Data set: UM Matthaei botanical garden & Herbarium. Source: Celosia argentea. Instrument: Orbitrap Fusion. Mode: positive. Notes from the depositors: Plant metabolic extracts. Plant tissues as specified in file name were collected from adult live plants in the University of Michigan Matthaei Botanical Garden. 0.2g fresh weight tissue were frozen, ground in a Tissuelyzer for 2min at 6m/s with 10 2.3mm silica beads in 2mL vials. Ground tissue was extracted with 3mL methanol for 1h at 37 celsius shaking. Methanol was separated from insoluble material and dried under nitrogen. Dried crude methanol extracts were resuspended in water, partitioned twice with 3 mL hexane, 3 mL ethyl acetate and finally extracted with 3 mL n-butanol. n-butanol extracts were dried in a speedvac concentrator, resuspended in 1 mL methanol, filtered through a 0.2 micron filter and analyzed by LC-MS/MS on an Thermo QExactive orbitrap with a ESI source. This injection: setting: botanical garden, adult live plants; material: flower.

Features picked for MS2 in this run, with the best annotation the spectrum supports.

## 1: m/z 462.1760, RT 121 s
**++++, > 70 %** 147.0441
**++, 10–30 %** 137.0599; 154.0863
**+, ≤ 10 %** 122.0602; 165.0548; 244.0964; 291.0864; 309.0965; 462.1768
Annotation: C23H28NO9+; most likely C23H27NO9 as [M+H]+. No structure assigned. Class: Cinnamic acids and derivatives. Estimated probability 0.96.
Chance of each structure for C23H27NO9 [M+H]+: NCCc1ccc(OC2OC(COC(=O)C=Cc3ccc(O)cc3)C(O)C(O)C2O)c(O)c1 (in silico) (5%); NCCc1ccc(O)c(OC2OC(COC(=O)C=Cc3ccc(O)cc3)C(O)C(O)C2O)c1 (in silico) (5%); none of these (90%)
Assigned peaks: 122.0602: C7H8NO+; 137.0599: C8H9O2+; 147.0441: C9H7O2+; 154.0863: C8H12NO2+; 291.0864: C15H15O6+; 309.0965: C15H17O7+; 462.1768: precursor

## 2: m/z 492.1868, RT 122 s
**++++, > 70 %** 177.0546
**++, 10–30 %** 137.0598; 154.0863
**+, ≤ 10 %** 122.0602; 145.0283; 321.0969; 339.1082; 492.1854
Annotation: C24H30NO10+; most likely C24H29NO10 as [M+H]+. No structure assigned. Estimated probability 0.95.
Assigned peaks: 122.0602: C7H8NO+; 137.0598: C8H9O2+; 154.0863: C8H12NO2+; 177.0546: C10H9O3+; 321.0969: C16H17O7+; 492.1854: precursor

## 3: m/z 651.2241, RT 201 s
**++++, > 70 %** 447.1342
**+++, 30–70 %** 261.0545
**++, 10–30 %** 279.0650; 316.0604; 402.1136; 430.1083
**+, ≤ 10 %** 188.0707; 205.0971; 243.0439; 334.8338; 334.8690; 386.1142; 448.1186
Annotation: No annotation.

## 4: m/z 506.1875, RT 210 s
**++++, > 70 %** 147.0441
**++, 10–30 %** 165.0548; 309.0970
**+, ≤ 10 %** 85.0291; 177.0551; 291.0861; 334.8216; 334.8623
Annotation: C21H32NO13+; most likely C21H28O13 as [M+NH4]+. No structure assigned. Class: Cinnamic acids and derivatives. Estimated probability 0.99.
Assigned peaks: 147.0441: C9H7O2+; 165.0548: C9H9O3+; 309.0970: C15H17O7+

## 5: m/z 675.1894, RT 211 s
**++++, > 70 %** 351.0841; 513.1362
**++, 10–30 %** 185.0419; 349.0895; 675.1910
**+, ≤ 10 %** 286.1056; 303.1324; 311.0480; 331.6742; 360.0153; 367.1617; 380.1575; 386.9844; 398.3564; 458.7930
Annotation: C30H36NaO16+; most likely C30H36O16 as [M+Na]+. No structure assigned. Estimated probability 0.97.
Assigned peaks: 185.0419: C6H10NaO5+; 349.0895: C15H18NaO8+; 351.0841: C18H16NaO6+; 386.9844: C13H7O14+; 513.1362: C24H26NaO11+; 675.1910: precursor

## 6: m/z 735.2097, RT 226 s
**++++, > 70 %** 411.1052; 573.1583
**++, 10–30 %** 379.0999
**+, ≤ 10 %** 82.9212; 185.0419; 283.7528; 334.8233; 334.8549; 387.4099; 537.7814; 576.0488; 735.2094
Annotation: Ion formula C32H40NaO18+; adduct and structure open. Estimated probability 0.98.
Assigned peaks: 185.0419: C6H10NaO5+; 379.0999: C16H20NaO9+; 411.1052: C20H20NaO8+; 573.1583: C26H30NaO13+; 735.2094: precursor

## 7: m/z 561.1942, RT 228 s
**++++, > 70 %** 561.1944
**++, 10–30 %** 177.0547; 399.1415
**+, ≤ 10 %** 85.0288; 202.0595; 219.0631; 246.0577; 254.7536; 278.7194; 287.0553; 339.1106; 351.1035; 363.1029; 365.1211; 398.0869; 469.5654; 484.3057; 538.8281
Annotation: Ion formula C26H34NaO12+; adduct and structure open. Estimated probability 0.98.
Assigned peaks: 85.0288: C4H5O2+; 177.0547: C10H9O3+; 202.0595: C10H11NaO3+•; 219.0631: C10H12NaO4+; 287.0553: C15H11O6+; 365.1211: C16H22NaO8+; 399.1415: C20H24NaO7+; 561.1944: precursor

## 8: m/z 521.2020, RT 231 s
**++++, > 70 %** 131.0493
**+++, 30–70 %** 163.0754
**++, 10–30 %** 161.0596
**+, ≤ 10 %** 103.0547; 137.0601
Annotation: Ion formula C26H33O11+; adduct and structure open. Estimated probability 1.00.
Assigned peaks: 103.0547: C8H7+; 131.0493: C9H7O+; 161.0596: C10H9O2+; 163.0754: C10H11O2+

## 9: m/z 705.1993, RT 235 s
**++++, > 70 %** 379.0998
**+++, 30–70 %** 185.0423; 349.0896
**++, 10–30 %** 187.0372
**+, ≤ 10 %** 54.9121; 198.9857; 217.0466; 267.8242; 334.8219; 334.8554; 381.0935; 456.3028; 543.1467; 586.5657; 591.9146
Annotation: C31H38NaO17+; most likely C31H38O17 as [M+Na]+. No structure assigned. Estimated probability 0.98.
Assigned peaks: 185.0423: C6H10NaO5+; 187.0372: C9H8NaO3+; 217.0466: C10H10NaO4+; 349.0896: C15H18NaO8+; 379.0998: C16H20NaO9+; 381.0935: C19H18NaO7+; 543.1467: C25H28NaO12+

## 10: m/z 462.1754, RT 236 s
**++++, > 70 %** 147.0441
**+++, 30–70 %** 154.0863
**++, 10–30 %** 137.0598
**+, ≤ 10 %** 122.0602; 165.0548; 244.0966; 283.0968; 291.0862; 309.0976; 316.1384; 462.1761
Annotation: Ion formula C23H28NO9+; adduct and structure open. Class: Cinnamic acids and derivatives. Estimated probability 1.00.
Assigned peaks: 122.0602: C7H8NO+; 137.0598: C8H9O2+; 147.0441: C9H7O2+; 154.0863: C8H12NO2+; 291.0862: C15H15O6+; 462.1761: precursor

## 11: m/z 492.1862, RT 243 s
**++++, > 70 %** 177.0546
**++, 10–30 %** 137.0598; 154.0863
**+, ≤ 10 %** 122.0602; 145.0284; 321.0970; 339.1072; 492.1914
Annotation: Ion formula C24H30NO10+; adduct and structure open. Estimated probability 0.99.
Assigned peaks: 122.0602: C7H8NO+; 137.0598: C8H9O2+; 154.0863: C8H12NO2+; 177.0546: C10H9O3+; 321.0970: C16H17O7+; 339.1072: C16H19O8+; 492.1914: precursor

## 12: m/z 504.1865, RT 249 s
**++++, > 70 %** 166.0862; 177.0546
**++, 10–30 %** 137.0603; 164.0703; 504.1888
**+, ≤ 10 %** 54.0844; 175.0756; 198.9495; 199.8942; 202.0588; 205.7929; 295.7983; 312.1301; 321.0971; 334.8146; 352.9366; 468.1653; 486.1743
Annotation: Ion formula C25H30NO10+; adduct and structure open. Estimated probability 0.99.
Assigned peaks: 137.0603: C8H9O2+; 164.0703: C9H10NO2+; 166.0862: C9H12NO2+; 175.0756: C11H11O2+; 177.0546: C10H9O3+; 312.1301: C11H22NO9+; 321.0971: C16H17O7+; 468.1653: C25H26NO8+ loss of 2 H2O; 504.1888: precursor

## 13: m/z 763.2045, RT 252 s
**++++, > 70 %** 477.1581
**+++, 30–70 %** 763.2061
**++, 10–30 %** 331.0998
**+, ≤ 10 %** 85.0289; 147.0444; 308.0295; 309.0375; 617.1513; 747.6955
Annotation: Clitorin, CC1OC(OCC2OC(Oc3c(-c4ccc(O)cc4)oc4cc(O)cc(O)c4c3=O)C(OC3OC(C)C(O)C(O)C3O)C(O)C2O)C(O)C(O)C1O or a close isomer (C33H40O19, [M+Na]+). Class: Flavonoids. Estimated probability 0.97.
Chance of each structure for C33H40O19 [M+Na]+: Clitorin, CC1OC(OCC2OC(Oc3c(-c4ccc(O)cc4)oc4cc(O)cc(O)c4c3=O)C(OC3OC(C)C(O)C(O)C3O)C(O)C2O)C(O)C(O)C1O (22%); CC1OC(OCC2OC(Oc3c(-c4ccc(O)cc4)oc4cc(O)cc(O)c4c3=O)C(O)C(OC3OC(C)C(O)C(O)C3O)C2O)C(O)C(O)C1O (9%); none of these (69%)
Assigned peaks: 309.0375: C15H10NaO6+; 331.0998: C12H20NaO9+; 477.1581: C18H30NaO13+; 763.2061: precursor

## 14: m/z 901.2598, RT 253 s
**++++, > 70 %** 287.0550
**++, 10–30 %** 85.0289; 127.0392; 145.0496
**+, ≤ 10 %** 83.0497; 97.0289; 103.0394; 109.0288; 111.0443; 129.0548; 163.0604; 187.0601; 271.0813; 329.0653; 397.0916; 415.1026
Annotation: Ion formula C39H49O24+; adduct and structure open. Estimated probability 0.99.
Assigned peaks: 83.0497: C5H7O+; 85.0289: C4H5O2+; 103.0394: C4H7O3+; 127.0392: C6H7O3+; 145.0496: C6H9O4+; 287.0550: C15H11O6+; 329.0653: C17H13O7+; 397.0916: C21H17O8+

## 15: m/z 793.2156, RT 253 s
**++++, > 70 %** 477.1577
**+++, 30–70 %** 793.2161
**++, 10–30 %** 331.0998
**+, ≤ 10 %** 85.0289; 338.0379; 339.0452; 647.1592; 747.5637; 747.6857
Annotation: Typhaneoside, COc1cc(-c2oc3cc(O)cc(O)c3c(=O)c2OC2OC(COC3OC(C)C(O)C(O)C3O)C(O)C(O)C2OC2OC(C)C(O)C(O)C2O)ccc1O or a close isomer (C34H42O20, [M+Na]+). Class: Flavonoids. Estimated probability 1.00.
Assigned peaks: 331.0998: C12H20NaO9+; 477.1577: C18H30NaO13+; 647.1592: C28H32NaO16+; 793.2161: precursor

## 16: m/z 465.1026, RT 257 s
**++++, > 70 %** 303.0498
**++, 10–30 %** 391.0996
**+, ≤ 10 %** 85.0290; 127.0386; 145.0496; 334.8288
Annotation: C21H20O12, seen as [M+H]+. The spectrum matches Hyperoside, O=c1c(OC2OC(CO)C(O)C(O)C2O)c(-c2ccc(O)c(O)c2)oc2cc(O)cc(O)c12 (MSI level 2). Alternative with the same formula: Isoquercitroside (O=c1c(OC2OC(C(O)CO)C(O)C2O)c(-c2ccc(O)c(O)c2)oc2cc(O)cc(O)c12). (Phenylpropanoids and polyketides / Flavonoids).
Assigned peaks: 85.0290: C4H5O2+; 127.0386: C6H7O3+; 145.0496: C6H9O4+; 303.0498: C15H11O7+

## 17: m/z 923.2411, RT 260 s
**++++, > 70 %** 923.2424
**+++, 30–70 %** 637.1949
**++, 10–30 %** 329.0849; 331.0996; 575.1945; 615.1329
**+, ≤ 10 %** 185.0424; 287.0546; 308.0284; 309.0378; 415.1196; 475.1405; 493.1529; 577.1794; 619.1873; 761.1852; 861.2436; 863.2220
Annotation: C39H48NaO24+; most likely C39H48O24 as [M+Na]+. No structure assigned. Estimated probability 0.97.
Assigned peaks: 185.0424: C6H10NaO5+; 287.0546: C15H11O6+; 309.0378: C15H10NaO6+; 329.0849: C12H18NaO9+; 331.0996: C12H20NaO9+; 475.1405: C27H23O8+; 493.1529: C18H30NaO14+; 575.1945: C23H36NaO15+; 619.1873: C26H35O17+; 637.1949: C24H38NaO18+; 861.2436: C38H46NaO21+ loss of CH2O3; 923.2424: precursor

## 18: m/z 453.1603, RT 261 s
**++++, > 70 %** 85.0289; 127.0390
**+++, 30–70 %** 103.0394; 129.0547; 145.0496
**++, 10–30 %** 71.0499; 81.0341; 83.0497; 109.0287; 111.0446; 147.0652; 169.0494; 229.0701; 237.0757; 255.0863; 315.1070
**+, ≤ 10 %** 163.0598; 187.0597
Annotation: Ion formula C18H29O13+; adduct and structure open. Estimated probability 0.98.
Assigned peaks: 71.0499: C4H7O+; 81.0341: C5H5O+; 83.0497: C5H7O+; 85.0289: C4H5O2+; 103.0394: C4H7O3+; 109.0287: C6H5O2+; 111.0446: C6H7O2+; 127.0390: C6H7O3+; 129.0547: C6H9O3+; 145.0496: C6H9O4+; 147.0652: C6H11O4+; 163.0598: C6H11O5+; 169.0494: C8H9O4+; 187.0597: C8H11O5+; 229.0701: C10H13O6+; 237.0757: C12H13O5+; 255.0863: C12H15O6+; 315.1070: C14H19O8+

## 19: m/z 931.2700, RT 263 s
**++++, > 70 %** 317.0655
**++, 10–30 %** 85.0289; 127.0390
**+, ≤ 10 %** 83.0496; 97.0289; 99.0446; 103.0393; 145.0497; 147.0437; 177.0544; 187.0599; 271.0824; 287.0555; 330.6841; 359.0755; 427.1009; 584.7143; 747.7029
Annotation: Ion formula C40H51O25+; adduct and structure open. Estimated probability 0.92.
Assigned peaks: 83.0496: C5H7O+; 85.0289: C4H5O2+; 103.0393: C4H7O3+; 127.0390: C6H7O3+; 145.0497: C6H9O4+; 147.0437: C9H7O2+; 177.0544: C10H9O3+; 287.0555: C15H11O6+; 317.0655: C16H13O7+; 359.0755: C18H15O8+

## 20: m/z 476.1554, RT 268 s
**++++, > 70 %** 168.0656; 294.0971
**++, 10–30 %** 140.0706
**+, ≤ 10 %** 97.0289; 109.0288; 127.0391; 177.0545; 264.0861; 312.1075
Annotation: Tentative composition C23H26NO10+. Estimated probability 0.51.
Assigned peaks: 97.0289: C5H5O2+; 127.0391: C6H7O3+; 140.0706: C7H10NO2+; 168.0656: C8H10NO3+; 294.0971: C14H16NO6+; 312.1075: C14H18NO7+

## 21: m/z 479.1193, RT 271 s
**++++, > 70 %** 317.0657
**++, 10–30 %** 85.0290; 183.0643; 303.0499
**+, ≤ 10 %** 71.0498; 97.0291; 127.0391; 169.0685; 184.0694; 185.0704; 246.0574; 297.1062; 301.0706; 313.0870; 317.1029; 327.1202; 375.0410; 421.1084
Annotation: Ion formula C22H23O12+; adduct and structure open. Estimated probability 1.00.
Assigned peaks: 71.0498: C4H7O+; 85.0290: C4H5O2+; 183.0643: C9H11O4+; 301.0706: C16H13O6+; 303.0499: C15H11O7+; 317.0657: C16H13O7+; 317.1029: C17H17O6+

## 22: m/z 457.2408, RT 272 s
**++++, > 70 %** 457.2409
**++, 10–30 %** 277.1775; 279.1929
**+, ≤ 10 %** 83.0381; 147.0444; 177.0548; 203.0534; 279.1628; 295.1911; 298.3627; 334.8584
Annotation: C21H38NaO9+; most likely C21H38O9 as [M+Na]+. No structure assigned. Estimated probability 0.96.
Assigned peaks: 147.0444: C9H7O2+; 177.0548: C10H9O3+; 203.0534: C6H12NaO6+; 277.1775: C15H26NaO3+; 279.1929: C15H28NaO3+; 295.1911: C17H27O4+; 457.2409: precursor

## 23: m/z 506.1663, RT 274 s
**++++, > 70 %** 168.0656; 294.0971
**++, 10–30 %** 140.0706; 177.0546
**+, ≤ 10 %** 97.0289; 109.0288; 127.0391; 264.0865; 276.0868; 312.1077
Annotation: Tentative composition C24H28NO11+. Estimated probability 0.81.
Assigned peaks: 127.0391: C6H7O3+; 140.0706: C7H10NO2+; 168.0656: C8H10NO3+; 177.0546: C10H9O3+; 294.0971: C14H16NO6+; 312.1077: C14H18NO7+

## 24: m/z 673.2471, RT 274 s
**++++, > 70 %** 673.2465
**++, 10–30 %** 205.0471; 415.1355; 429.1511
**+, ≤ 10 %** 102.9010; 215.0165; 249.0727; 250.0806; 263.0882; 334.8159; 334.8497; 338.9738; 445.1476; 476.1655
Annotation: C32H42NaO14+; most likely C32H42O14 as [M+Na]+. No structure assigned. Estimated probability 0.96.
Chance of each structure for C32H42O14 [M+Na]+: COc1cc(C(O)C(CO)Oc2c(OC)cc(C(O)C(CO)Oc3c(OC)cc(CC(O)CO)cc3OC)cc2OC)ccc1O (34%); COc1cc(C(O)C(CO)Oc2c(OC)cc(C(O)C(CO)Oc3c(OC)cc(C(C)O)cc3OC)cc2OC)cc(OC)c1O (in silico) (5%); none of these (61%)
Assigned peaks: 205.0471: C9H10NaO4+; 215.0165: C6H8NaO7+; 249.0727: C11H14NaO5+; 250.0806: C11H15NaO5+•; 263.0882: C12H16NaO5+; 415.1355: C20H24NaO8+; 429.1511: C21H26NaO8+; 445.1476: C21H26NaO9+; 476.1655: C22H29NaO10+•; 673.2465: precursor

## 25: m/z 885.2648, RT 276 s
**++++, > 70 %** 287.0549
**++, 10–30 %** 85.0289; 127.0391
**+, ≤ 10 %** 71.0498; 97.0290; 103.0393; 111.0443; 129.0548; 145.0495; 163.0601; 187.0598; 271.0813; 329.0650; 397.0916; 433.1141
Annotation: Ion formula C39H49O23+; adduct and structure open. Estimated probability 0.98.
Assigned peaks: 85.0289: C4H5O2+; 103.0393: C4H7O3+; 127.0391: C6H7O3+; 129.0548: C6H9O3+; 145.0495: C6H9O4+; 287.0549: C15H11O6+; 329.0650: C17H13O7+

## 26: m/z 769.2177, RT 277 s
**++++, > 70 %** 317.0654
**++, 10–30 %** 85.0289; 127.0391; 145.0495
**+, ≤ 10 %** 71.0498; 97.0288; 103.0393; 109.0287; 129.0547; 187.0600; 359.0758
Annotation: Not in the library, but it fragments like a known compound (COc1cc(O)c2c(=O)c(OC3OC(COC(=O)CC(C)(O)CC(=O)O)C(OC4OC(C)C(O)C(O)C4O)C(O)C3O)c(-c3ccc(O)cc3)oc2c1) offset by +15.9949 = +O. Formula C34H40O20, [M+H]+. Likely change: an extra oxygen (hydroxylated or oxidized form). The link is tentative.
Assigned peaks: 71.0498: C4H7O+; 85.0289: C4H5O2+; 97.0288: C5H5O2+; 103.0393: C4H7O3+; 109.0287: C6H5O2+; 127.0391: C6H7O3+; 129.0547: C6H9O3+; 145.0495: C6H9O4+; 187.0600: C8H11O5+; 317.0654: C16H13O7+; 359.0758: C18H15O8+

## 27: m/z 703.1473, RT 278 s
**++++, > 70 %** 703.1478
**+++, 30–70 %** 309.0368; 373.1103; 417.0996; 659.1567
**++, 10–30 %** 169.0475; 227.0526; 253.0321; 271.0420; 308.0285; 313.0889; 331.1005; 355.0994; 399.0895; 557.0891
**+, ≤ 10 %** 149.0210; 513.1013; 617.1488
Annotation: C30H32NaO18+; most likely C30H32O18 as [M+Na]+. No structure assigned. Class: Flavonoids. Estimated probability 0.97.
Chance of each structure for C30H32O18 [M+Na]+: Kaempferol 3-(6G-malonylneohesperidoside), CC1OC(OC2C(Oc3c(-c4ccc(O)cc4)oc4cc(O)cc(O)c4c3=O)OC(COC(=O)CC(=O)O)C(O)C2O)C(O)C(O)C1O (48%); none of these (52%)
Assigned peaks: 149.0210: C6H6NaO3+; 169.0475: C6H10NaO4+; 227.0526: C8H12NaO6+; 253.0321: C9H10NaO7+; 271.0420: C9H12NaO8+; 308.0285: C15H9NaO6+•; 309.0368: C15H10NaO6+; 313.0889: C12H18NaO8+; 331.1005: C12H20NaO9+; 355.0994: C14H20NaO9+; 373.1103: C14H22NaO10+; 399.0895: C15H20NaO11+; 417.0996: C15H22NaO12+; 557.0891: C24H22NaO14+; 617.1488: C27H30NaO15+ loss of C3H2O3; 659.1567: C29H32NaO16+ loss of CO2; 703.1478: precursor

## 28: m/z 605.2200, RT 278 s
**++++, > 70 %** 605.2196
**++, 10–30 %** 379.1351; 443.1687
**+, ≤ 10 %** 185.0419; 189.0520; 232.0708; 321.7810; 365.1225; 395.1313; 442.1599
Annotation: C28H38NaO13+; most likely C28H38O13 as [M+Na]+. No structure assigned. Estimated probability 0.99.
Chance of each structure for C28H38O13 [M+Na]+: COc1cc(C=CCO)cc(OC)c1OC(CO)Cc1cc(OC)c(OC2OC(CO)C(O)C(O)C2O)c(OC)c1 (in silico) (16%); COc1cc(C=CCO)cc(OC)c1OC(C)C(O)c1cc(OC)c(OC2OC(CO)C(O)C(O)C2O)c(OC)c1 (7%); none of these (77%)
Assigned peaks: 185.0419: C6H10NaO5+; 189.0520: C9H10NaO3+; 232.0708: C11H13NaO4+•; 365.1225: C18H21O8+; 395.1313: C17H24NaO9+; 442.1599: C22H27NaO8+•; 443.1687: C22H28NaO8+; 605.2196: precursor

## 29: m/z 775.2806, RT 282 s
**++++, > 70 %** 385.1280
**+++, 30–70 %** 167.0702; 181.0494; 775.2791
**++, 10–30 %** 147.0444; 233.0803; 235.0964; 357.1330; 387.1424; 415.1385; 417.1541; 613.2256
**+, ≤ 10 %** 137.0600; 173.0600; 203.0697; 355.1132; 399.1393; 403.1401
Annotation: Ion formula C38H47O17+; adduct and structure open. Class: Lignan glycosides. Estimated probability 0.97.
Assigned peaks: 137.0600: C8H9O2+; 147.0444: C9H7O2+; 167.0702: C9H11O3+; 173.0600: C11H9O2+; 181.0494: C9H9O4+; 203.0697: C12H11O3+; 233.0803: C13H13O4+; 235.0964: C13H15O4+; 355.1132: C27H15O+; 357.1330: C20H21O6+; 385.1280: C21H21O7+; 399.1393: C29H19O2+; 403.1401: C21H23O8+; 415.1385: C22H23O8+; 417.1541: C22H25O8+; 775.2791: precursor
